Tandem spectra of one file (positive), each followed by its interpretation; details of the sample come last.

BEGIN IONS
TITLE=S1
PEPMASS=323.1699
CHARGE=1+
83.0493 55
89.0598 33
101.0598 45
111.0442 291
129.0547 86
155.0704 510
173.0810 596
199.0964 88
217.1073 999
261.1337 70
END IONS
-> Composition C14H27O8+; not identified further. Class: Fatty Acyls. Estimated probability 0.98. Elutes at 255 s.
Assigned peaks: 261.1337: C12H21O6+ (loss of C2H6O2); 217.1073: C10H17O5+; 173.0810: C8H13O4+; 155.0704: C8H11O3+; 111.0442: C6H7O2+; 101.0598: C5H9O2+; 83.0493: C5H7O+

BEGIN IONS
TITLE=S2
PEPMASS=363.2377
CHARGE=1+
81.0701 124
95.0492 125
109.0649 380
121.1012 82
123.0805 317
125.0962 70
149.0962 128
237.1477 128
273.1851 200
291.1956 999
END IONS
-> C18H35O7+; most likely C18H34O7 as [M+H]+. No structure assigned. Estimated probability 0.83. Elutes at 329 s.
Assigned peaks: 291.1956: C18H27O3+ (loss of H8O4); 273.1851: C18H25O2+ (loss of H10O5); 149.0962: C10H13O+; 125.0962: C8H13O+; 123.0805: C8H11O+; 121.1012: C9H13+; 109.0649: C7H9O+; 95.0492: C6H7O+; 81.0701: C6H9+

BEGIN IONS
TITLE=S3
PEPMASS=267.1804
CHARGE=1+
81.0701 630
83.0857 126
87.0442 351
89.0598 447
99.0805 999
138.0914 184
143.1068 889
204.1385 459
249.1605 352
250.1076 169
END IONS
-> C12H27O6+; most likely C12H26O6 as [M+H]+. No structure assigned. Estimated probability 0.99. Elutes at 229 s.
Assigned peaks: 143.1068: C8H15O2+; 99.0805: C6H11O+; 89.0598: C4H9O2+; 87.0442: C4H7O2+; 83.0857: C6H11+; 81.0701: C6H9+

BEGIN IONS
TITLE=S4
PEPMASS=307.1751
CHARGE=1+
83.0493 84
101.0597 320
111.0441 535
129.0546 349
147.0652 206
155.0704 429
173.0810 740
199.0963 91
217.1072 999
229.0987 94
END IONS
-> C14H27O7+; most likely C14H26O7 as [M+H]+. No structure assigned. Estimated probability 0.99. Elutes at 294 s.
Assigned peaks: 217.1072: C10H17O5+ (loss of C4H10O2); 173.0810: C8H13O4+; 155.0704: C8H11O3+; 111.0441: C6H7O2+; 101.0597: C5H9O2+; 83.0493: C5H7O+

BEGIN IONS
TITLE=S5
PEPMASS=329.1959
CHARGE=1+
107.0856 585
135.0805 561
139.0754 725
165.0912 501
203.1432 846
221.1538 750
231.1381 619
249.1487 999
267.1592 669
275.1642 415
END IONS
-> C17H29O6+; most likely C17H28O6 as [M+H]+. No structure assigned. Estimated probability 0.95. Elutes at 308 s.
Assigned peaks: 275.1642: C17H23O3+ (loss of 3 H2O); 267.1592: C15H23O4+ (loss of C2H6O2); 249.1487: C15H21O3+ (loss of C2H8O3); 231.1381: C15H19O2+ (loss of C2H10O4); 221.1538: C14H21O2+; 203.1432: C14H19O+; 165.0912: C10H13O2+; 139.0754: C8H11O2+; 135.0805: C9H11O+; 107.0856: C8H11+

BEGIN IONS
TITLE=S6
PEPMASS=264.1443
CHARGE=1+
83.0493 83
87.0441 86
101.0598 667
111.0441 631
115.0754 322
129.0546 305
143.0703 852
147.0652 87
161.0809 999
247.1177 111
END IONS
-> Composition C11H22NO6+; not identified further. Estimated probability 1.00. Elutes at 351 s.
Assigned peaks: 247.1177: C11H19O6+ (loss of NH3); 161.0809: C7H13O4+; 143.0703: C7H11O3+; 115.0754: C6H11O2+; 111.0441: C6H7O2+; 101.0598: C5H9O2+; 87.0441: C4H7O2+; 83.0493: C5H7O+

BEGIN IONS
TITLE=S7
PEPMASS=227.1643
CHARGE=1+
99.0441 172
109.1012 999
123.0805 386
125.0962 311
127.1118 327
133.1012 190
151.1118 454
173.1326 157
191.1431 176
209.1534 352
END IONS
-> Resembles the [M+H]+ spectrum of 7-methylidene-10-oxo-4-propan-2-ylundec-5-enoic acid (C=C(C=CC(CCC(=O)O)C(C)C)CCC(C)=O, m/z 253.1798); the precursor differs by -C2H2. Formula C13H22O3, [M+H]+. Treat the relationship as a lead only. Elutes at 298 s.
Assigned peaks: 209.1534: C13H21O2+ (loss of H2O); 191.1431: C13H19O+ (loss of 2 H2O); 173.1326: C13H17+ (loss of 3 H2O); 151.1118: C10H15O+ (loss of C3H8O2); 133.1012: C10H13+ (loss of C3H10O3); 127.1118: C8H15O+; 123.0805: C8H11O+; 109.1012: C8H13+; 99.0441: C5H7O2+

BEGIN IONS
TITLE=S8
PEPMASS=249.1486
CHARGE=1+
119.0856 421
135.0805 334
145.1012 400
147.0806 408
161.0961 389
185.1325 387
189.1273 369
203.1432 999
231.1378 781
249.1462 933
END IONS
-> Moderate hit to Terrecyclic Acid, CC1(C)CC23C(=C)C(=O)CC2C1CCC3C(=O)O; C15H20O3 as [M+H]+. The formula is firmer than the structure. The isomer Damsin (C=C1C(=O)OC2C1CCC(C)C1CCC(=O)C12C) fits about as well. Elutes at 322 s.
Assigned peaks: 249.1462: precursor; 231.1378: C15H19O2+ (loss of H2O); 203.1432: C14H19O+ (loss of CH2O2); 189.1273: C13H17O+ (loss of C2H4O2); 185.1325: C14H17+ (loss of CH2O2 + H2O); 161.0961: C11H13O+ (loss of C4H8O2); 145.1012: C11H13+; 119.0856: C9H11+

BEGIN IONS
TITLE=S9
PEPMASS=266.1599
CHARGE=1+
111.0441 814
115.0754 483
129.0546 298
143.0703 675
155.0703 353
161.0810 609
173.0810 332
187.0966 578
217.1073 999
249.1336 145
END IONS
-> C11H24NO6+; most likely C11H20O6 as [M+NH4]+. No structure assigned. Estimated probability 1.00. Elutes at 296 s.
Assigned peaks: 249.1336: C11H21O6+ (loss of NH3); 217.1073: C10H17O5+ (loss of CH7NO); 187.0966: C9H15O4+ (loss of C2H9NO2); 173.0810: C8H13O4+ (loss of C3H11NO2); 161.0810: C7H13O4+; 155.0703: C8H11O3+; 143.0703: C7H11O3+; 115.0754: C6H11O2+; 111.0441: C6H7O2+
Candidates for C11H20O6 [M+NH4]+, with the chance of each: 6-O-[2-(2-hydroxyethoxy)ethyl] 1-O-methyl hexanedioate, COC(=O)CCCCC(=O)OCCOCCO (in silico) (0.15); O=C(O)CCCCCC(=O)OCCOCCO (in silico) (0.03); something else (0.82)

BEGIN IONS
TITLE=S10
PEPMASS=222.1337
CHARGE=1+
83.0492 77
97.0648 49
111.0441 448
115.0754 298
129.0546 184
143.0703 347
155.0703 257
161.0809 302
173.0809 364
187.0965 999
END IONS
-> Composition C9H20NO5+; not identified further. Estimated probability 1.00. Elutes at 265 s.
Assigned peaks: 187.0965: C9H15O4+ (loss of H2O + NH3); 173.0809: C8H13O4+ (loss of CH7NO); 161.0809: C7H13O4+ (loss of C2H7NO); 155.0703: C8H11O3+ (loss of CH9NO2); 143.0703: C7H11O3+ (loss of C2H9NO2); 115.0754: C6H11O2+; 111.0441: C6H7O2+; 97.0648: C6H9O+; 83.0492: C5H7O+

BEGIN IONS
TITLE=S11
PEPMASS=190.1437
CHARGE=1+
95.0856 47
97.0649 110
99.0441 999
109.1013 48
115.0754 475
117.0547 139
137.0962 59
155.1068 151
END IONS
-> Composition C9H20NO3+; not identified further. Estimated probability 1.00. Elutes at 218 s.
Assigned peaks: 155.1068: C9H15O2+ (loss of H2O + NH3); 137.0962: C9H13O+ (loss of 2 H2O + NH3); 117.0547: C5H9O3+ (loss of C4H11N); 115.0754: C6H11O2+ (loss of C3H9NO); 109.1013: C8H13+ (loss of CH7NO3); 99.0441: C5H7O2+ (loss of C4H13NO); 97.0649: C6H9O+ (loss of C3H11NO2); 95.0856: C7H11+ (loss of C2H9NO3)

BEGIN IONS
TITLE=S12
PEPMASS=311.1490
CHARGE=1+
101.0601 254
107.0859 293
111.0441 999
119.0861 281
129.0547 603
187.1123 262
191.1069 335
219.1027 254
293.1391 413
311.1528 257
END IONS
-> C16H23O6+; most likely C16H22O6 as [M+H]+. No structure assigned. Estimated probability 0.83. Elutes at 23 s.
Assigned peaks: 311.1528: precursor; 293.1391: C16H21O5+ (loss of H2O); 219.1027: C13H15O3+ (loss of C3H8O3); 191.1069: C12H15O2+; 187.1123: C13H15O+; 119.0861: C9H11+; 111.0441: C6H7O2+; 107.0859: C8H11+; 101.0601: C5H9O2+

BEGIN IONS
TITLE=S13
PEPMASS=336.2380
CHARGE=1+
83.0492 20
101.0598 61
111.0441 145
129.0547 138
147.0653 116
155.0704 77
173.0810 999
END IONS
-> Composition C16H34NO6+; not identified further. Estimated probability 0.97. Elutes at 330 s.
Assigned peaks: 173.0810: C8H13O4+; 155.0704: C8H11O3+; 111.0441: C6H7O2+; 101.0598: C5H9O2+

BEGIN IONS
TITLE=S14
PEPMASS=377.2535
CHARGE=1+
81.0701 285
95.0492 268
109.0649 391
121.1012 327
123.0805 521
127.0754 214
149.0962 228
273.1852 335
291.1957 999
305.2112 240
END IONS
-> C19H37O7+; most likely C19H36O7 as [M+H]+. No structure assigned. Estimated probability 0.97. Elutes at 372 s.
Assigned peaks: 305.2112: C19H29O3+ (loss of H8O4); 291.1957: C18H27O3+ (loss of CH10O4); 273.1852: C18H25O2+; 149.0962: C10H13O+; 127.0754: C7H11O2+; 123.0805: C8H11O+; 121.1012: C9H13+; 109.0649: C7H9O+; 95.0492: C6H7O+; 81.0701: C6H9+

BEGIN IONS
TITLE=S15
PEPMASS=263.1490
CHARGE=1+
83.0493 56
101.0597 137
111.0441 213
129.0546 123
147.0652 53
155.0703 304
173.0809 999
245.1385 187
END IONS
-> C12H23O6+; most likely C12H22O6 as [M+H]+. No structure assigned. Class: Fatty Acyls. Estimated probability 0.99. Elutes at 273 s.
Assigned peaks: 245.1385: C12H21O5+ (loss of H2O); 173.0809: C8H13O4+ (loss of C4H10O2); 111.0441: C6H7O2+; 101.0597: C5H9O2+; 83.0493: C5H7O+

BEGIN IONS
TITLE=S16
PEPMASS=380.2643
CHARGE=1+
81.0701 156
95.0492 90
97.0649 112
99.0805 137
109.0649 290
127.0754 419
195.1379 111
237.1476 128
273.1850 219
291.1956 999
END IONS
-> C18H38NO7+; most likely C18H34O7 as [M+NH4]+. No structure assigned. Estimated probability 0.92. Elutes at 329 s.
Assigned peaks: 291.1956: C18H27O3+ (loss of H11NO4); 195.1379: C12H19O2+; 127.0754: C7H11O2+; 109.0649: C7H9O+; 99.0805: C6H11O+; 97.0649: C6H9O+; 95.0492: C6H7O+; 81.0701: C6H9+

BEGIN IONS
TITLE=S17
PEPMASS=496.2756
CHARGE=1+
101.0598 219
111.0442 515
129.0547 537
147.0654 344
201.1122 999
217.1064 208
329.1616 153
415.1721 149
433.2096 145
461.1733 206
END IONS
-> C22H42NO11+; most likely C22H38O11 as [M+NH4]+. No structure assigned. Estimated probability 0.97. Elutes at 364 s.
Assigned peaks: 217.1064: C10H17O5+; 201.1122: C10H17O4+; 111.0442: C6H7O2+; 101.0598: C5H9O2+

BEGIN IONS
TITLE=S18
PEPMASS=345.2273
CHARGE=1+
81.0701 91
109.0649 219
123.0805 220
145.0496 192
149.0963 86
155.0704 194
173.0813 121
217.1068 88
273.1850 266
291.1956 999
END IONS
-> C18H33O6+; most likely C18H32O6 as [M+H]+. No structure assigned. Estimated probability 0.96. Elutes at 325 s.
Assigned peaks: 291.1956: C18H27O3+ (loss of 3 H2O); 273.1850: C18H25O2+ (loss of H8O4); 217.1068: C10H17O5+; 173.0813: C8H13O4+; 155.0704: C8H11O3+; 149.0963: C10H13O+; 145.0496: C6H9O4+; 123.0805: C8H11O+; 109.0649: C7H9O+; 81.0701: C6H9+
Candidates for C18H32O6 [M+H]+, with the chance of each: delta14-9-PhytoF, CCC(O)C=CC(O)C1CC(O)C(CCCCCCCC(=O)O)O1 (0.08); FA 18:2+4O, CCC(O)C1CC(O)C(C=CC(O)CCCCCCCC(=O)O)O1 (0.05); delta14-10-PhytoF, CCC(O)C=CC1OC(C(O)CCCCCCCC(=O)O)CC1O (0.04); something else (0.83)

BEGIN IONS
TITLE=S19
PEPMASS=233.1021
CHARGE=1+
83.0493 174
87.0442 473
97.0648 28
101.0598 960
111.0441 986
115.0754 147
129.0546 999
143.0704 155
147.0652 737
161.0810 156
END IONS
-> C10H17O6+; most likely C10H16O6 as [M+H]+. No structure assigned. Estimated probability 0.96. Elutes at 264 s.
Assigned peaks: 161.0810: C7H13O4+ (loss of C3H4O2); 143.0704: C7H11O3+ (loss of C3H6O3); 115.0754: C6H11O2+; 111.0441: C6H7O2+; 101.0598: C5H9O2+; 87.0442: C4H7O2+; 83.0493: C5H7O+
Candidates for C10H16O6 [M+H]+, with the chance of each: 6-(3-carboxypropoxy)-6-oxohexanoic acid, O=C(O)CCCCC(=O)OCCCC(=O)O (0.21); 3-ethyl-2,2-dihydroxy-1,4-dioxecane-5,10-dione, CCC1OC(=O)CCCCC(=O)OC1(O)O (0.04); 2,2-dihydroxy-1,6-dioxacyclododecane-7,12-dione, O=C1CCCCC(=O)OC(O)(O)CCCO1 (0.03); something else (0.72)

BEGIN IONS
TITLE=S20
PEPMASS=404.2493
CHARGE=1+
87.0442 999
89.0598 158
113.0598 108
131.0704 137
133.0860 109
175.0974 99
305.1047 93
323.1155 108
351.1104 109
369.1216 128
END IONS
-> Composition C16H38NO10+; not identified further. Another ion of the same compound would help confirm this. Estimated probability 0.91. Elutes at 204 s.
Assigned peaks: 175.0974: C8H15O4+; 133.0860: C6H13O3+; 131.0704: C6H11O3+; 113.0598: C6H9O2+; 89.0598: C4H9O2+; 87.0442: C4H7O2+

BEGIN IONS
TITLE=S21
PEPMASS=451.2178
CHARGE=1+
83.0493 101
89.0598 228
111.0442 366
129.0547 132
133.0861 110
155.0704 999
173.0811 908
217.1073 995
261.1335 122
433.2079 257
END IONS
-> C20H35O11+; most likely C20H34O11 as [M+H]+. No structure assigned. Estimated probability 0.97. Elutes at 364 s.
Assigned peaks: 433.2079: C20H33O10+ (loss of H2O); 261.1335: C12H21O6+; 217.1073: C10H17O5+; 173.0811: C8H13O4+; 155.0704: C8H11O3+; 133.0861: C6H13O3+; 111.0442: C6H7O2+; 89.0598: C4H9O2+; 83.0493: C5H7O+
Candidates for C20H34O11 [M+H]+, with the chance of each: O=C(O)CCCCC(=O)OCCOCCOC(=O)CCCCC(=O)OCCOCCO (in silico) (0.08); O=C(CCCCC(=O)OCCOCCOC(=O)CCCCC(=O)OCCO)OCCO (in silico) (0.06); something else (0.86)

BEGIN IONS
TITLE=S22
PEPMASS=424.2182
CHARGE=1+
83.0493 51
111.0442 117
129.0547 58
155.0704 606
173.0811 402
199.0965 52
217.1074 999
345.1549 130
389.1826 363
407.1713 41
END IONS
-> C18H34NO10+; most likely C18H30O10 as [M+NH4]+. No structure assigned. Estimated probability 0.96. Elutes at 352 s.
Assigned peaks: 345.1549: C16H25O8+ (loss of C2H9NO2); 217.1074: C10H17O5+; 199.0965: C10H15O4+; 173.0811: C8H13O4+; 155.0704: C8H11O3+; 111.0442: C6H7O2+; 83.0493: C5H7O+
Candidates for C18H30O10 [M+NH4]+, with the chance of each: O=C(O)CCCCC(=O)OCCOCCOCCOC(=O)CCCCC(=O)O (0.30); O=C(CCCCC(=O)OCCOC(=O)CCCCC(=O)OCCO)OCCO (0.05); O=C(O)CCCCC(=O)OCCOCCOC(=O)CCCCC(=O)OCCO (in silico) (0.03); something else (0.62)

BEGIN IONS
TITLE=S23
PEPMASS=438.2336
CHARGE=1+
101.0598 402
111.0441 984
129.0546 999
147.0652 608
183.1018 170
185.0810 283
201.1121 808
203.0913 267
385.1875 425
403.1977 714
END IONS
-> C19H36NO10+; most likely C19H32O10 as [M+NH4]+. No structure assigned. Estimated probability 1.00. Elutes at 375 s.
Assigned peaks: 403.1977: C19H31O9+ (loss of H2O + NH3); 203.0913: C9H15O5+; 201.1121: C10H17O4+; 185.0810: C9H13O4+; 183.1018: C10H15O3+; 111.0441: C6H7O2+; 101.0598: C5H9O2+

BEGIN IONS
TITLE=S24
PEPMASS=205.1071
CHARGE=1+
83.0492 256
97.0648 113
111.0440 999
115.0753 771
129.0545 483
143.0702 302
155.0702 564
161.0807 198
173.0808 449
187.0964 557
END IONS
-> C9H17O5+; most likely C9H16O5 as [M+H]+. No structure assigned. Estimated probability 0.98. Elutes at 264 s.
Assigned peaks: 187.0964: C9H15O4+ (loss of H2O); 173.0808: C8H13O4+ (loss of CH4O); 161.0807: C7H13O4+ (loss of C2H4O); 155.0702: C8H11O3+ (loss of CH6O2); 143.0702: C7H11O3+ (loss of C2H6O2); 115.0753: C6H11O2+ (loss of C3H6O3); 111.0440: C6H7O2+ (loss of C3H10O3); 97.0648: C6H9O+; 83.0492: C5H7O+
Candidates for C9H16O5 [M+H]+, with the chance of each: COC(=O)CCCCC(=O)OCCO (in silico) (0.07); O=C(O)CCCCCC(=O)OCCO (in silico) (0.04); something else (0.89)

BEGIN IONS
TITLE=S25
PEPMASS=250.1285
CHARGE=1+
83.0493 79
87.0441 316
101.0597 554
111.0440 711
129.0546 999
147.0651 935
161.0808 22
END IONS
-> C10H20NO6+; most likely C10H16O6 as [M+NH4]+. No structure assigned. Estimated probability 0.97. Elutes at 261 s.
Assigned peaks: 111.0440: C6H7O2+; 101.0597: C5H9O2+; 87.0441: C4H7O2+; 83.0493: C5H7O+

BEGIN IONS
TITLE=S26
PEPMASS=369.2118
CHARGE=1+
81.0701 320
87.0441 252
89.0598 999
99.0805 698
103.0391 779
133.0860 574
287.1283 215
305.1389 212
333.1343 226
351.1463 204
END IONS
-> C16H33O9+; most likely C16H32O9 as [M+H]+. No structure assigned. Estimated probability 0.95. Elutes at 280 s.
Assigned peaks: 133.0860: C6H13O3+; 103.0391: C4H7O3+; 99.0805: C6H11O+; 89.0598: C4H9O2+; 87.0441: C4H7O2+; 81.0701: C6H9+

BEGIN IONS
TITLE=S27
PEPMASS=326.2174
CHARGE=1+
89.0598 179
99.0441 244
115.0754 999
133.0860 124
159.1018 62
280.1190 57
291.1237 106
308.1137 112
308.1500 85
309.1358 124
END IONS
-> C14H32NO7+; most likely C14H28O7 as [M+NH4]+. No structure assigned. Estimated probability 0.95. Elutes at 248 s.
Assigned peaks: 159.1018: C8H15O3+; 133.0860: C6H13O3+; 115.0754: C6H11O2+; 99.0441: C5H7O2+; 89.0598: C4H9O2+
Candidates for C14H28O7 [M+NH4]+, with the chance of each: C=COCCOCCOCCOCCOCCOCCO (0.13); 21-Crown-7, C1COCCOCCOCCOCCOCCOCCO1 (0.03); something else (0.84)

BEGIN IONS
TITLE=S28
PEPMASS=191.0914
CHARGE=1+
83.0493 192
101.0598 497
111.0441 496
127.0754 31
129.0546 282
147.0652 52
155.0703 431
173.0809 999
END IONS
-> Composition C8H15O5+; not identified further. Estimated probability 1.00. Elutes at 178 s.
Assigned peaks: 173.0809: C8H13O4+ (loss of H2O); 155.0703: C8H11O3+ (loss of 2 H2O); 111.0441: C6H7O2+ (loss of C2H8O3); 101.0598: C5H9O2+ (loss of C3H6O3); 83.0493: C5H7O+

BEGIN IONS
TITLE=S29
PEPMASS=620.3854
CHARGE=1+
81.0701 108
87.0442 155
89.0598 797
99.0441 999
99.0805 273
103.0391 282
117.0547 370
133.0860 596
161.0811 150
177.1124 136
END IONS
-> C27H58NO14+; most likely C27H54O14 as [M+NH4]+. No structure assigned. Estimated probability 0.99. Elutes at 344 s.
Assigned peaks: 177.1124: C8H17O4+; 161.0811: C7H13O4+; 133.0860: C6H13O3+; 117.0547: C5H9O3+; 103.0391: C4H7O3+; 99.0805: C6H11O+; 99.0441: C5H7O2+; 89.0598: C4H9O2+; 87.0442: C4H7O2+; 81.0701: C6H9+

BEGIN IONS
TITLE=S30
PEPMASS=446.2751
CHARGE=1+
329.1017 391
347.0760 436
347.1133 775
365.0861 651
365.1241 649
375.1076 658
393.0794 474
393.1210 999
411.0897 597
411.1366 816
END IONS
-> Unassigned. Elutes at 148 s.

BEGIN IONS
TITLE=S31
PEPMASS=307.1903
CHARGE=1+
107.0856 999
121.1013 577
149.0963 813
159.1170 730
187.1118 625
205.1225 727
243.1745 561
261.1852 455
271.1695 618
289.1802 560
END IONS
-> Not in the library, but it fragments like Damsin (C=C1C(=O)OC2C1CCC(C)C1CCC(=O)C12C) offset by +58.0419 = +C3H6O. That gives C18H26O4 ([M+H]+). Treat the relationship as a lead only. Elutes at 331 s.
Assigned peaks: 289.1802: C18H25O3+ (loss of H2O); 271.1695: C18H23O2+ (loss of 2 H2O); 261.1852: C17H25O2+ (loss of CH2O2); 243.1745: C17H23O+ (loss of CH2O2 + H2O); 205.1225: C13H17O2+; 187.1118: C13H15O+; 159.1170: C12H15+; 149.0963: C10H13O+; 121.1013: C9H13+; 107.0856: C8H11+

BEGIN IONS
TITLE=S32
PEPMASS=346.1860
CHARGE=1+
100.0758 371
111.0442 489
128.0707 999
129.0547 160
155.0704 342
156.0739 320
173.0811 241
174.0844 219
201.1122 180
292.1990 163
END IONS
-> C16H28NO7+; most likely C16H27NO7 as [M+H]+. No structure assigned. Estimated probability 0.96. Elutes at 347 s.
Assigned peaks: 201.1122: C10H17O4+; 173.0811: C8H13O4+; 155.0704: C8H11O3+; 128.0707: C6H10NO2+; 111.0442: C6H7O2+; 100.0758: C5H10NO+

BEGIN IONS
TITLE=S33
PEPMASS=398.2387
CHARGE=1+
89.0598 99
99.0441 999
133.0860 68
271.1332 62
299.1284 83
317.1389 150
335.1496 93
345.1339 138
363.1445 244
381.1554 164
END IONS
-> C17H36NO9+; most likely C17H32O9 as [M+NH4]+. No structure assigned. Estimated probability 0.97. Elutes at 302 s.
Assigned peaks: 133.0860: C6H13O3+; 99.0441: C5H7O2+; 89.0598: C4H9O2+
Candidates for C17H32O9 [M+NH4]+, with the chance of each: C=CC(=O)OCCOCCOCCOCCOCCOCCOCCO (0.44); something else (0.56)

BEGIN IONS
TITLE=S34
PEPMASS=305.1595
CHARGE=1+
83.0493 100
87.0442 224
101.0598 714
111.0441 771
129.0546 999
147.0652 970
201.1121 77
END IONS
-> C14H25O7+; most likely C14H24O7 as [M+H]+. No structure assigned. Estimated probability 0.98. Elutes at 336 s.
Assigned peaks: 201.1121: C10H17O4+; 111.0441: C6H7O2+; 101.0598: C5H9O2+; 87.0442: C4H7O2+; 83.0493: C5H7O+

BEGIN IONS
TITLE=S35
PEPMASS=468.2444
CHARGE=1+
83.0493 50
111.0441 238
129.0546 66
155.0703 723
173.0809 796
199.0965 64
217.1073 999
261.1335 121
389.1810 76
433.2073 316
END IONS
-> C20H38NO11+; most likely C20H34O11 as [M+NH4]+. No structure assigned. Class: Carboxylic acids and derivatives. Estimated probability 0.97. Elutes at 360 s.
Assigned peaks: 433.2073: C20H33O10+ (loss of H2O + NH3); 389.1810: C18H29O9+ (loss of C2H9NO2); 261.1335: C12H21O6+; 217.1073: C10H17O5+; 199.0965: C10H15O4+; 173.0809: C8H13O4+; 155.0703: C8H11O3+; 111.0441: C6H7O2+; 83.0493: C5H7O+
Candidates for C20H34O11 [M+NH4]+, with the chance of each: O=C(O)CCCCC(=O)OCCOCCOCCOCCOC(=O)CCCCC(=O)O (0.07); O=C(CCCCC(=O)OCCOCCOC(=O)CCCCC(=O)OCCO)OCCO (in silico) (0.05); something else (0.88)

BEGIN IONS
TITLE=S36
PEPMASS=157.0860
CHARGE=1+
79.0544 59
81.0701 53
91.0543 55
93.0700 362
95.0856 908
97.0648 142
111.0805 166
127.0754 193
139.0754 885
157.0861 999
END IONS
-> C8H13O3+; most likely C8H12O3 as [M+H]+. No structure assigned. Estimated probability 0.98. Elutes at 196 s.
Assigned peaks: 157.0861: precursor; 139.0754: C8H11O2+ (loss of H2O); 127.0754: C7H11O2+ (loss of CH2O); 111.0805: C7H11O+ (loss of CH2O2); 97.0648: C6H9O+ (loss of C2H4O2); 95.0856: C7H11+ (loss of CH2O3); 93.0700: C7H9+ (loss of CH2O2 + H2O); 91.0543: C7H7+ (loss of CH6O3); 81.0701: C6H9+ (loss of C2H4O3); 79.0544: C6H7+ (loss of C2H6O3)

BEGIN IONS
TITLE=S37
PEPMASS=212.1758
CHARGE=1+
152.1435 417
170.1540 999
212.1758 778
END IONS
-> C11H22N3O+; most likely C11H21N3O as [M+H]+. No structure assigned. Estimated probability 0.82. Elutes at 325 s.
Assigned peaks: 212.1758: precursor; 170.1540: C10H20NO+ (loss of CH2N2); 152.1435: C10H18N+ (loss of CH4N2O)

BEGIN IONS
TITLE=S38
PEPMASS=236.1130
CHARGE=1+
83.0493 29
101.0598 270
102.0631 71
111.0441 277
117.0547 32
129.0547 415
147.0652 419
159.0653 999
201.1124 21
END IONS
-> C9H18NO6+; most likely C9H14O6 as [M+NH4]+. No structure assigned. Estimated probability 0.98. Elutes at 314 s.
Assigned peaks: 159.0653: C7H11O4+ (loss of C2H7NO2); 111.0441: C6H7O2+; 101.0598: C5H9O2+
Candidates for C9H14O6 [M+NH4]+, with the chance of each: triacetin, CC(=O)OCC(COC(C)=O)OC(C)=O (0.24); 1,1-diacetyloxypropan-2-yl acetate, CC(=O)OC(C)C(OC(C)=O)OC(C)=O (0.09); 6-(acetyloxymethoxy)-6-oxohexanoic acid, CC(=O)OCOC(=O)CCCCC(=O)O (0.09); 3,3-diacetyloxypropyl acetate, CC(=O)OCCC(OC(C)=O)OC(C)=O (0.05); something else (0.53)

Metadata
Source given for the study: environmental samples
Instrument: Q Exactive
Study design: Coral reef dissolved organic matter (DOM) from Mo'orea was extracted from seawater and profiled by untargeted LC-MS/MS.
Method: Q Exactive LC-MS/MS, PPL extract
Setting: coral reef, Mo'orea
Material: seawater DOM (PPL extract)
Data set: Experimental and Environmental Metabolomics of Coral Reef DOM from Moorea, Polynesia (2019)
